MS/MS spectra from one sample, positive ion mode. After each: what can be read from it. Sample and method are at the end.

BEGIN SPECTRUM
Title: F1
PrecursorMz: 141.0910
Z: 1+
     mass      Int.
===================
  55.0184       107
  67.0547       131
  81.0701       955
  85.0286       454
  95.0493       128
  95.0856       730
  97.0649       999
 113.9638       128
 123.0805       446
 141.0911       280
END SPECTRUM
Composition C8H13O2+; not identified further. It comes off at 1.4 min.
Assigned peaks: 55.0184 C3H3O+ | 67.0547 C5H7+ | 81.0701 C6H9+ | 85.0286 C4H5O2+ | 95.0493 C6H7O+ | 95.0856 C7H11+ | 97.0649 C6H9O+ | 141.0911 C8H13O2+ precursor

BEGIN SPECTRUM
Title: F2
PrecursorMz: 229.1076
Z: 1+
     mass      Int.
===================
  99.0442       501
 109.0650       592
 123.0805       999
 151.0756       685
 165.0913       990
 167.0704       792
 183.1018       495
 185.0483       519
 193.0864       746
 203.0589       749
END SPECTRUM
Likely formula C11H16O5 ([M+H]+, ion C11H17O5+). It comes off at 1.4 min.
Assigned peaks: 99.0442 C5H7O2+ | 109.0650 C7H9O+ | 151.0756 C9H11O2+ | 165.0913 C10H13O2+ | 167.0704 C9H11O3+ | 183.1018 C10H15O3+ | 193.0864 C11H13O3+

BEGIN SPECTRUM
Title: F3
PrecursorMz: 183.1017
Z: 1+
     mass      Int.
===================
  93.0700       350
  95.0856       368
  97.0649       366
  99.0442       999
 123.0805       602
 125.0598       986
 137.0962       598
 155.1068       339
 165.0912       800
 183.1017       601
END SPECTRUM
Composition C10H15O3+; not identified further. It comes off at 1.4 min.
Assigned peaks: 93.0700 C7H9+ | 95.0856 C7H11+ | 97.0649 C6H9O+ | 99.0442 C5H7O2+ | 125.0598 C7H9O2+ | 137.0962 C9H13O+ | 155.1068 C9H15O2+ | 165.0912 C10H13O2+ | 183.1017 C10H15O3+ precursor

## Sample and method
Organism: Homo sapiens
Mass spectrometer: Q Exactive
Sample metadata: method: C18 positive ESI, Q Exactive; material: oral cavity; extract: ethanol-water (9:1); clinical group: healthy
Project: Amerindians UrbanizationGradient
Tags: feces, urine, skin, urban
Repository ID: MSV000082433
